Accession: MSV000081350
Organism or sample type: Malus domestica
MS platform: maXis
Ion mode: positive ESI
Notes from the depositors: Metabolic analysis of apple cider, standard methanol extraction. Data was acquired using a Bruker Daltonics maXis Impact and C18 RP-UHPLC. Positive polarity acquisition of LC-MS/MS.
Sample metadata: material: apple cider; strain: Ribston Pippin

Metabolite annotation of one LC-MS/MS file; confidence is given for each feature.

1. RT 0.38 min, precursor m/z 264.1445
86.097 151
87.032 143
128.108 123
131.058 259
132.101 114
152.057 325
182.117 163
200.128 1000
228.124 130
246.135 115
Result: Ion C11H22NO6+, likely [M+H]+ of C11H21NO6; structure open. Estimated probability 0.96.
Ranked candidates for C11H21NO6 [M+H]+: CC(C)CC(NCC(=O)C(O)C(O)CO)C(=O)O 19% | CC(C)CC(NCC1(O)OCC(O)C1O)C(=O)O (in silico) 16% | other 65%
Assigned peaks: m/z 86.097 C5H12N+ | m/z 128.108 C7H14NO+ | m/z 182.117 C10H16NO2+ (loss of CH6O4) | m/z 200.128 C10H18NO3+ (loss of CH2O2 + H2O) | m/z 228.124 C11H18NO4+ (loss of 2 H2O) | m/z 246.135 C11H20NO5+ (loss of H2O)

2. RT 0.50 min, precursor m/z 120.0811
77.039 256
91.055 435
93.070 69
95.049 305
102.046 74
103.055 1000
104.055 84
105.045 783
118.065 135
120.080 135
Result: Ion formula C8H10N+; adduct and structure open. Possibly formed in the source. Estimated probability 1.00.
Assigned peaks: m/z 77.039 C6H5+ (loss of C2H5N) | m/z 91.055 C7H7+ (loss of CH3N) | m/z 93.070 C7H9+ (loss of HCN) | m/z 103.055 C8H7+ (loss of NH3) | m/z 120.080 precursor

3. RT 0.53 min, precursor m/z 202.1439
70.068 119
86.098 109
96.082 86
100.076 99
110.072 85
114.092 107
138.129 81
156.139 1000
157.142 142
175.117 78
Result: Ion C10H20NO3+, likely [M+H]+ of C10H19NO3; structure open. Estimated probability 0.95.
Ranked candidates for C10H19NO3 [M+H]+: CC(=O)C(C)NC(CC(C)C)C(=O)O (in silico) 17% | 4-methyl-2-(2-oxobutylamino)pentanoic acid, CCC(=O)CNC(CC(C)C)C(=O)O 7% | other 76%
Assigned peaks: m/z 86.098 C5H12N+ | m/z 96.082 C6H10N+ | m/z 100.076 C5H10NO+ | m/z 114.092 C6H12NO+ (loss of C4H8O2) | m/z 138.129 C9H16N+ (loss of CH2O2 + H2O) | m/z 156.139 C9H18NO+ (loss of CH2O2)

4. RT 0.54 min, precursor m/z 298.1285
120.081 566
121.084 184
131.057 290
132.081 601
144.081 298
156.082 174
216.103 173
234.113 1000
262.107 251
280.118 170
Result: Ion C14H20NO6+, likely [M+H]+ of C14H19NO6; structure open. Likely class: Carboxylic acids and derivatives. Estimated probability 0.99.
Ranked candidates for C14H19NO6 [M+H]+: O=C(O)C(Cc1ccccc1)NCC1(O)OCC(O)C1O 28% | O=CC(NC(Cc1ccccc1)C(=O)O)C(O)C(O)CO (in silico) 5% | O=C(O)C(Cc1ccccc1)N=CC(O)C(O)C(O)CO (in silico) 3% | other 64%
Assigned peaks: m/z 120.081 C8H10N+ | m/z 132.081 C9H10N+ | m/z 144.081 C10H10N+ | m/z 156.082 C11H10N+ | m/z 216.103 C13H14NO2+ (loss of CH6O4) | m/z 234.113 C13H16NO3+ (loss of CH2O2 + H2O) | m/z 262.107 C14H16NO4+ (loss of 2 H2O) | m/z 280.118 C14H18NO5+ (loss of H2O)

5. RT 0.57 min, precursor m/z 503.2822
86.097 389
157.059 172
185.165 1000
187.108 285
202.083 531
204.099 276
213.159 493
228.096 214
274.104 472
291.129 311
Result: Ion C21H39N6O8+, likely [M+H]+ of C21H38N6O8; structure open. Estimated probability 0.92.
Assigned peaks: m/z 86.097 C5H12N+ | m/z 185.165 C10H21N2O+ | m/z 187.108 C8H15N2O3+ | m/z 202.083 C7H12N3O4+ | m/z 204.099 C7H14N3O4+ | m/z 274.104 C10H16N3O6+

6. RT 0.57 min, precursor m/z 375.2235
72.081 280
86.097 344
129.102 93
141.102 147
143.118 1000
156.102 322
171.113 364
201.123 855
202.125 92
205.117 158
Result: Ion C16H31N4O6+, likely [M+H]+ of C16H30N4O6; structure open. Estimated probability 0.90.
Assigned peaks: m/z 72.081 C4H10N+ | m/z 86.097 C5H12N+ | m/z 129.102 C6H13N2O+ | m/z 141.102 C7H13N2O+ | m/z 143.118 C7H15N2O+ | m/z 156.102 C8H14NO2+ | m/z 171.113 C8H15N2O2+ | m/z 201.123 C9H17N2O3+

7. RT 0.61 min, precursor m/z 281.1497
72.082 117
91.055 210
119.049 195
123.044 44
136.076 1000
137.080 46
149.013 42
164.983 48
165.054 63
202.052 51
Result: Ion C14H21N2O4+, likely [M+H]+ of C14H20N2O4; structure open. Estimated probability 0.97.
Ranked candidates for C14H20N2O4 [M+H]+: CCCC(N)C(=O)NC(Cc1ccc(O)cc1)C(=O)O 11% | Tyrosyl-Valine, CC(C)C(NC(=O)C(N)Cc1ccc(O)cc1)C(=O)O 5% | CCC(CN)C(=O)NC(Cc1ccc(O)cc1)C(=O)O 3% | other 81%
Assigned peaks: m/z 72.082 C4H10N+ | m/z 91.055 C7H7+ | m/z 119.049 C8H7O+ | m/z 123.044 C7H7O2+ | m/z 136.076 C8H10NO+

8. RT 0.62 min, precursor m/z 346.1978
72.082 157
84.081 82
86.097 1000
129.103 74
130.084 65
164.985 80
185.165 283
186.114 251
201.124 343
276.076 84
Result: Ion C15H28N3O6+, likely [M+H]+ of C15H27N3O6; structure open. Estimated probability 0.96.
Assigned peaks: m/z 72.082 C4H10N+ | m/z 84.081 C5H10N+ | m/z 86.097 C5H12N+ | m/z 129.103 C6H13N2O+ | m/z 185.165 C10H21N2O+ | m/z 186.114 C9H16NO3+ | m/z 201.124 C9H17N2O3+

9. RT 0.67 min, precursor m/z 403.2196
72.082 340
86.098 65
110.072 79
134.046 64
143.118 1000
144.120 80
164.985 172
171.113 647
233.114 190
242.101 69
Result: Ion C17H31N4O7+, likely [M+H]+ of C17H30N4O7; structure open. Estimated probability 0.96.
Assigned peaks: m/z 110.072 C5H8N3+ | m/z 134.046 C4H8NO4+ | m/z 143.118 C7H15N2O+ | m/z 171.113 C8H15N2O2+ | m/z 233.114 C9H17N2O5+

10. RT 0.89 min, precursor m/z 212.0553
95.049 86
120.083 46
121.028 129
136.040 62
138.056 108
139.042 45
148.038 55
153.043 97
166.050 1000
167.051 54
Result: Ion C9H10NO5+, likely [M+H]+ of C9H9NO5; structure open. Estimated probability 0.98.
Ranked candidates for C9H9NO5 [M+H]+: O=C(O)CNc1cc(C(=O)O)ccc1O (in silico) 17% | other 83%
Assigned peaks: m/z 95.049 C6H7O+ | m/z 121.028 C7H5O2+ (loss of C2H5NO3) | m/z 136.040 C7H6NO2+ (loss of C2H4O3) | m/z 138.056 C7H8NO2+ (loss of C2H2O3) | m/z 166.050 C8H8NO3+ (loss of CH2O2)

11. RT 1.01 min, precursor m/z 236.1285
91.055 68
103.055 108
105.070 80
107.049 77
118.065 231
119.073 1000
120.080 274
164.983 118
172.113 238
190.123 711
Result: Ion C13H18NO3+, likely [M+H]+ of C13H17NO3; structure open. Likely class: Carboxylic acids and derivatives. Estimated probability 0.94.
Ranked candidates for C13H17NO3 [M+H]+: CC(=O)C(C)NC(Cc1ccccc1)C(=O)O (in silico) 19% | other 81%
Assigned peaks: m/z 91.055 C7H7+ | m/z 103.055 C8H7+ | m/z 105.070 C8H9+ | m/z 107.049 C7H7O+ | m/z 118.065 C8H8N+ | m/z 119.073 C8H9N+• | m/z 172.113 C12H14N+ (loss of CH2O2 + H2O) | m/z 190.123 C12H16NO+ (loss of CH2O2)

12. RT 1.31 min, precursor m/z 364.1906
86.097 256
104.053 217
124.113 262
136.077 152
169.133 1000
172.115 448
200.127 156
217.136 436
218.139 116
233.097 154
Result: Ion C15H30N3O5S+, likely [M+H]+ of C15H29N3O5S; structure open. Estimated probability 0.99.
Ranked candidates for C15H29N3O5S [M+H]+: Leu-Met-Thr, CSCCC(NC(=O)C(N)CC(C)C)C(=O)NC(C(=O)O)C(C)O 6% | Ile-Met-Thr, CCC(C)C(N)C(=O)NC(CCSC)C(=O)NC(C(=O)O)C(C)O 4% | other 90%
Assigned peaks: m/z 86.097 C5H12N+ | m/z 104.053 C4H10NS+ | m/z 124.113 C8H14N+ | m/z 136.077 C8H10NO+ | m/z 169.133 C9H17N2O+ | m/z 172.115 C9H18NS+ | m/z 233.097 C9H17N2O3S+
